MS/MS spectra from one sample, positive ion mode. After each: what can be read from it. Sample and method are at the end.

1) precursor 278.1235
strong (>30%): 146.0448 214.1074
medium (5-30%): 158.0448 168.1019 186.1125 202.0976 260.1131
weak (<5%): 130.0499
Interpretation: Likely formula C11H19NO7 ([M+H]+, ion C11H20NO7+). Class: Carboxylic acids and derivatives. Estimated probability 0.99. Retention 4.7 min.
Ranked candidates for C11H19NO7 [M+H]+: CC(C)CC(NC(C(=O)O)C(O)CC(=O)O)C(=O)O (in silico) (0.13) | CC(C)CC(NC(CC(O)C(=O)O)C(=O)O)C(=O)O (in silico) (0.06) | not listed (0.81)

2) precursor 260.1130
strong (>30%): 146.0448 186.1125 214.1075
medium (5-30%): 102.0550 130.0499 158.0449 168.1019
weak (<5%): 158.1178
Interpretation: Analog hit: a known compound | CC(NC(CC(=O)O)C(=O)O)C(=O)O | [M+H]+ | delta +54.0470 | +C4H6. Ion C11H18NO6+, neutral C11H17NO6. The link is tentative. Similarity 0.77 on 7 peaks. Retention 4.7 min.

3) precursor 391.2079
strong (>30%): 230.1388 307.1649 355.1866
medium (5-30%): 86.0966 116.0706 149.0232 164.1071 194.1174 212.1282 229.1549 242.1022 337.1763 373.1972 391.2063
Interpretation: Likely formula C17H30N2O8 ([M+H]+, ion C17H31N2O8+). Estimated probability 0.99. Retention 4.7 min.
Ranked candidates for C17H30N2O8 [M+H]+: CC(C)CC(NCC(=O)C(O)C(O)C(O)CO)C(=O)N1CCCC1C(=O)O (in silico) (0.15) | not listed (0.85)

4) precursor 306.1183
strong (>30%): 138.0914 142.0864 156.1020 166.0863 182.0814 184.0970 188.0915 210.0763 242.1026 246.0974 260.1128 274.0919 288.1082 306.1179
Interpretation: Ion formula C12H20NO8+; adduct and structure open. Class: Carboxylic acids and derivatives. Estimated probability 1.00. Retention 4.7 min.

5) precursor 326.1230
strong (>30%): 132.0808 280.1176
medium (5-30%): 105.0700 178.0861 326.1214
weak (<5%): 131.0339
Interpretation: Likely formula C15H19NO7 ([M+H]+, ion C15H20NO7+). Class: Carboxylic acids and derivatives. Estimated probability 0.97. Retention 4.8 min.

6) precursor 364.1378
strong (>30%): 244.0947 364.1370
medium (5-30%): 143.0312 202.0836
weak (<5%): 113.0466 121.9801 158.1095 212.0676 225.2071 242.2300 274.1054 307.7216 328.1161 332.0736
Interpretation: Likely formula C16H23NO7 ([M+Na]+, ion C16H23NNaO7+). Estimated probability 0.94. Retention 4.8 min.
Ranked candidates for C16H23NO7 [M+Na]+: COc1cc(C=CCNC(C=O)C(O)C(O)C(O)CO)ccc1O (0.30) | COC(=O)C(Cc1ccccc1)NC(C=O)C(O)C(O)C(O)CO (in silico) (0.09) | not listed (0.61)

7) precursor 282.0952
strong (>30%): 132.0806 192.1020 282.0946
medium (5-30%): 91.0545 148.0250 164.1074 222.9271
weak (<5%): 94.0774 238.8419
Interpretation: Likely formula C11H17NO6 ([M+Na]+, ion C11H17NNaO6+). Class: Carboxylic acids and derivatives. This ion alone may not settle the call. Estimated probability 0.91. Retention 4.8 min.

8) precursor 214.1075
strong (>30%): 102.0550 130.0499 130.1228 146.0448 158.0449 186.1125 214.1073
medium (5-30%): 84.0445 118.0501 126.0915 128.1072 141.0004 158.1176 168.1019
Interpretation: Ion formula C10H16NO4+; adduct and structure open. Estimated probability 0.99. Retention 4.8 min.

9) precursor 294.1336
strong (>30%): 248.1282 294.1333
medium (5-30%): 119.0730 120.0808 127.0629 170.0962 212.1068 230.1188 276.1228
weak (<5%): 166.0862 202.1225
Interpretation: Likely formula C15H19NO5 ([M+H]+, ion C15H20NO5+). Class: Carboxylic acids and derivatives. Estimated probability 0.96. Retention 4.8 min.

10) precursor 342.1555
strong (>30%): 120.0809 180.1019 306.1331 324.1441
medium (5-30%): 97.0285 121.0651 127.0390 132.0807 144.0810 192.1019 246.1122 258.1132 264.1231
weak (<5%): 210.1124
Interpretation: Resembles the [M+H]+ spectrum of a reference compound (O=CC(NC(Cc1ccccc1)C(=O)O)C(O)C(O)C(O)CO, m/z 328.1391); the precursor differs by +CH2. Formula C16H23NO7, [M+H]+. Treat the relationship as a lead only. Retention 4.8 min.

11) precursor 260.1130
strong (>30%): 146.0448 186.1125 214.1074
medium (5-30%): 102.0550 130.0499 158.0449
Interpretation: Likely formula C11H17NO6 ([M+H]+, ion C11H18NO6+). Class: Carboxylic acids and derivatives. Estimated probability 0.98. Retention 4.8 min.
Ranked candidates for C11H17NO6 [M+H]+: CC(C)CC(C(=O)O)N1C(=O)COCC1C(=O)O (in silico) (0.06) | COC(=O)C1OC1C(=O)NC(CC(C)C)C(=O)O (0.04) | not listed (0.90)

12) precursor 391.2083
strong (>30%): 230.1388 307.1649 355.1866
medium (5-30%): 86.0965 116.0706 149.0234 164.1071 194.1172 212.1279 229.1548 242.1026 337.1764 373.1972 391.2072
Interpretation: Likely formula C17H30N2O8 ([M+H]+, ion C17H31N2O8+). Class: Carboxylic acids and derivatives. Estimated probability 0.99. Retention 4.8 min.
Ranked candidates for C17H30N2O8 [M+H]+: CC(C)CC(NCC(=O)C(O)C(O)C(O)CO)C(=O)N1CCCC1C(=O)O (in silico) (0.15) | not listed (0.85)

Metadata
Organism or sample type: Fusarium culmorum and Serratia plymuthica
Instrument: Q-Exactive
Preparation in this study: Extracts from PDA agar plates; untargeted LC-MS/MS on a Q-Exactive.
Sample: treatment: co-culture interaction zone; medium: PDA agar
Data set: Fusarium - Serratia Interaction
MassIVE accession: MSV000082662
